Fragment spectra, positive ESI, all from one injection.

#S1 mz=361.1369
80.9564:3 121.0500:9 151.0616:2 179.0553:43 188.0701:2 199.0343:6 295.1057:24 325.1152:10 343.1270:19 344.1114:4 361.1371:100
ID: Composition C16H22N2NaO6+; not identified further. Another ion of the same compound would help confirm this. Confidence 0.92. RT 2.0 min.
Peak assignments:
  m/z 121.0500 C4H9O4+
  m/z 179.0553 C6H11O6+
  m/z 188.0701 C11H10NO2+
  m/z 199.0343 C7H7N2O5+
  m/z 343.1270 C16H20N2NaO5+ (loss of H2O)
  m/z 344.1114 C16H19NNaO6+ (loss of NH3)
  m/z 361.1371 C16H22N2NaO6+ (precursor)

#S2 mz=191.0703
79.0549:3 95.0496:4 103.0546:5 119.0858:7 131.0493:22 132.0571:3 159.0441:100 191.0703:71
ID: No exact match. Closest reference: Sinapyl alcohol, COc1cc(C=CCO)cc(OC)c1O ([M+H-H2O]+ 193.0859), shifted by -2.0157 (-H2). That gives C11H11O3+. The scaffold is a hypothesis. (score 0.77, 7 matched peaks). RT 1.9 min.
Peak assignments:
  m/z 79.0549 C6H7+
  m/z 95.0496 C6H7O+ (loss of C5H4O2)
  m/z 103.0546 C8H7+ (loss of C3H4O3)
  m/z 119.0858 C9H11+ (loss of C2O3)
  m/z 131.0493 C9H7O+ (loss of C2H4O2)
  m/z 159.0441 C10H7O2+ (loss of CH4O)
  m/z 191.0703 C11H11O3+ (precursor)

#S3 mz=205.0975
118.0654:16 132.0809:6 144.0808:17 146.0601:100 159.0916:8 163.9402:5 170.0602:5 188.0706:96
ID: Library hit: Tryptophan; C11H12N2O2; [M+H]+; NC(Cc1c[nH]c2ccccc12)C(=O)O. Ambiguous: O=C(O)CNCc1c[nH]c2ccccc12 fits too. Class: Indoles and derivatives. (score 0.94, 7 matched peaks). RT 2.1 min.
Peak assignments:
  m/z 118.0654 C8H8N+ (loss of C3H5NO2)
  m/z 132.0809 C9H10N+ (loss of C2H3NO2)
  m/z 144.0808 C10H10N+ (loss of CH3NO2)
  m/z 146.0601 C9H8NO+ (loss of C2H5NO)
  m/z 159.0916 C10H11N2+ (loss of CH2O2)
  m/z 170.0602 C11H8NO+ (loss of H2O + NH3)
  m/z 188.0706 C11H10NO2+ (loss of NH3)

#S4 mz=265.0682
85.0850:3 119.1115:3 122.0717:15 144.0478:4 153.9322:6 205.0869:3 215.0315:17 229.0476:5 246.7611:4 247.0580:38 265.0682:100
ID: Likely formula C11H14O6 ([M+Na]+, ion C11H14NaO6+). Confidence 0.91. RT 2.3 min.
Possible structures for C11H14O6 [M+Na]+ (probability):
  COC(=O)C1=COC(O)C2C(C)=CC(O)C12O, p=11%
  COC(=O)C1=COC(O)C2C1C=CC2(O)CO, p=6%
  COC(=O)C1=COC(O)=C2C(C)(O)CCC12O, p=4%
  COC(=O)C1=COC(O)C2C(CO)=CCC12O (in silico), p=4%
  none of these, p=75%
Peak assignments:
  m/z 247.0580 C11H12NaO5+ (loss of H2O)
  m/z 265.0682 C11H14NaO6+ (precursor)

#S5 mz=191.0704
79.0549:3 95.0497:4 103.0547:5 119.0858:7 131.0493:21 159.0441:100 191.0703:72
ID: Level 3: related to the [M+H-H2O]+ ion of Sinapyl alcohol, COc1cc(C=CCO)cc(OC)c1O, with -H2 (-2.0157 Da). Ion formula C11H11O3+. The scaffold is a hypothesis. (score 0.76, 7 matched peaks). RT 2.0 min.
Peak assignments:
  m/z 79.0549 C6H7+
  m/z 95.0497 C6H7O+ (loss of C5H4O2)
  m/z 103.0547 C8H7+ (loss of C3H4O3)
  m/z 119.0858 C9H11+ (loss of C2O3)
  m/z 131.0493 C9H7O+ (loss of C2H4O2)
  m/z 159.0441 C10H7O2+ (loss of CH4O)
  m/z 191.0703 C11H11O3+ (precursor)

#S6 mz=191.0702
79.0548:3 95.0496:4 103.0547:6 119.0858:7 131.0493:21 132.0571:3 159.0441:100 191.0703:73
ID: Level 3: related to the [M+H-H2O]+ ion of Sinapyl alcohol, COc1cc(C=CCO)cc(OC)c1O, with -H2 (-2.0157 Da). Ion formula C11H11O3+. The link is tentative. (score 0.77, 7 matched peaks). RT 2.2 min.
Peak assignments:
  m/z 79.0548 C6H7+
  m/z 95.0496 C6H7O+ (loss of C5H4O2)
  m/z 103.0547 C8H7+ (loss of C3H4O3)
  m/z 119.0858 C9H11+ (loss of C2O3)
  m/z 131.0493 C9H7O+ (loss of C2H4O2)
  m/z 159.0441 C10H7O2+ (loss of CH4O)
  m/z 191.0703 C11H11O3+ (precursor)

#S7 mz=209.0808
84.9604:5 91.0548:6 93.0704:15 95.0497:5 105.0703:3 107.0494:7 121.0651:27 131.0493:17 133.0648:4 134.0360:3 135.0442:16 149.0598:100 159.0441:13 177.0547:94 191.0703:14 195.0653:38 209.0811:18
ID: Composition C11H13O4+; not identified further. Confidence 1.00. RT 2.2 min.
Peak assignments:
  m/z 91.0548 C7H7+
  m/z 93.0704 C7H9+
  m/z 95.0497 C6H7O+
  m/z 107.0494 C7H7O+
  m/z 121.0651 C8H9O+ (loss of C3H4O3)
  m/z 131.0493 C9H7O+ (loss of C2H6O3)
  m/z 135.0442 C8H7O2+ (loss of C3H6O2)
  m/z 149.0598 C9H9O2+ (loss of C2H4O2)
  m/z 159.0441 C10H7O2+ (loss of CH6O2)
  m/z 177.0547 C10H9O3+ (loss of CH4O)
  m/z 191.0703 C11H11O3+ (loss of H2O)
  m/z 195.0653 C10H11O4+ (loss of CH2)
  m/z 209.0811 C11H13O4+ (precursor)

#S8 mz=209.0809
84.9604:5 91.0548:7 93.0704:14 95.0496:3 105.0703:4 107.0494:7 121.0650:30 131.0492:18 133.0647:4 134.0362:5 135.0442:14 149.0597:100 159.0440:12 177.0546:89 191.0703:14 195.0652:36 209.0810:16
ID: Composition C11H13O4+; not identified further. Confidence 1.00. RT 2.0 min.
Peak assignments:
  m/z 91.0548 C7H7+
  m/z 93.0704 C7H9+
  m/z 107.0494 C7H7O+
  m/z 121.0650 C8H9O+ (loss of C3H4O3)
  m/z 131.0492 C9H7O+ (loss of C2H6O3)
  m/z 135.0442 C8H7O2+ (loss of C3H6O2)
  m/z 149.0597 C9H9O2+ (loss of C2H4O2)
  m/z 159.0440 C10H7O2+ (loss of CH6O2)
  m/z 177.0546 C10H9O3+ (loss of CH4O)
  m/z 191.0703 C11H11O3+ (loss of H2O)
  m/z 195.0652 C10H11O4+ (loss of CH2)
  m/z 209.0810 C11H13O4+ (precursor)

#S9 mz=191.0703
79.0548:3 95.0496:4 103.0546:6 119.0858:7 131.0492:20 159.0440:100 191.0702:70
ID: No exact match. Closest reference: Sinapyl alcohol, COc1cc(C=CCO)cc(OC)c1O ([M+H-H2O]+ 193.0859), shifted by -2.0157 (-H2). Ion formula C11H11O3+. The link is tentative. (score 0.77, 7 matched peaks). RT 2.2 min.
Peak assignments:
  m/z 79.0548 C6H7+
  m/z 95.0496 C6H7O+ (loss of C5H4O2)
  m/z 103.0546 C8H7+ (loss of C3H4O3)
  m/z 119.0858 C9H11+ (loss of C2O3)
  m/z 131.0492 C9H7O+ (loss of C2H4O2)
  m/z 159.0440 C10H7O2+ (loss of CH4O)
  m/z 191.0702 C11H11O3+ (precursor)

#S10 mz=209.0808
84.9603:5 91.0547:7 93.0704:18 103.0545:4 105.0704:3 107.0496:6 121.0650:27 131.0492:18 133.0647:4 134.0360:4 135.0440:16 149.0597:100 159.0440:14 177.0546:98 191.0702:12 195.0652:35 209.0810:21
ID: Composition C11H13O4+; not identified further. Confidence 1.00. RT 1.9 min.
Peak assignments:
  m/z 91.0547 C7H7+
  m/z 93.0704 C7H9+
  m/z 107.0496 C7H7O+
  m/z 121.0650 C8H9O+ (loss of C3H4O3)
  m/z 131.0492 C9H7O+ (loss of C2H6O3)
  m/z 135.0440 C8H7O2+ (loss of C3H6O2)
  m/z 149.0597 C9H9O2+ (loss of C2H4O2)
  m/z 159.0440 C10H7O2+ (loss of CH6O2)
  m/z 177.0546 C10H9O3+ (loss of CH4O)
  m/z 191.0702 C11H11O3+ (loss of H2O)
  m/z 195.0652 C10H11O4+ (loss of CH2)
  m/z 209.0810 C11H13O4+ (precursor)

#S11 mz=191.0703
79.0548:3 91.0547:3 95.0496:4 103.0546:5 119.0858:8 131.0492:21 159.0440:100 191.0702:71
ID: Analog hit: Sinapyl alcohol | COc1cc(C=CCO)cc(OC)c1O | [M+H-H2O]+ | delta -2.0157 | -H2. Ion formula C11H11O3+. The formula is firmer than the structure. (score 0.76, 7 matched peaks). RT 2.1 min.
Peak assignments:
  m/z 79.0548 C6H7+
  m/z 91.0547 C7H7+
  m/z 95.0496 C6H7O+ (loss of C5H4O2)
  m/z 103.0546 C8H7+ (loss of C3H4O3)
  m/z 119.0858 C9H11+ (loss of C2O3)
  m/z 131.0492 C9H7O+ (loss of C2H4O2)
  m/z 159.0440 C10H7O2+ (loss of CH4O)
  m/z 191.0702 C11H11O3+ (precursor)

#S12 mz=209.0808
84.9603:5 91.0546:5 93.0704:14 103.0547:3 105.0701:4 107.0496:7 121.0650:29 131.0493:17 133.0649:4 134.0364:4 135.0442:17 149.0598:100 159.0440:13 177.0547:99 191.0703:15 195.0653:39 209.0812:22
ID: Composition C11H13O4+; not identified further. Confidence 1.00. RT 2.1 min.
Peak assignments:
  m/z 91.0546 C7H7+
  m/z 93.0704 C7H9+
  m/z 107.0496 C7H7O+
  m/z 121.0650 C8H9O+ (loss of C3H4O3)
  m/z 131.0493 C9H7O+ (loss of C2H6O3)
  m/z 135.0442 C8H7O2+ (loss of C3H6O2)
  m/z 149.0598 C9H9O2+ (loss of C2H4O2)
  m/z 159.0440 C10H7O2+ (loss of CH6O2)
  m/z 177.0547 C10H9O3+ (loss of CH4O)
  m/z 191.0703 C11H11O3+ (loss of H2O)
  m/z 195.0653 C10H11O4+ (loss of CH2)
  m/z 209.0812 C11H13O4+ (precursor)

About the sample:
Source: Stachytarpheta cayennensis
Acquired on: Q Exactive
Latitude and longitude as deposited: 21.63 N, 158.04 W
Material: plant
Extract: methanol-water (4:1)
Method: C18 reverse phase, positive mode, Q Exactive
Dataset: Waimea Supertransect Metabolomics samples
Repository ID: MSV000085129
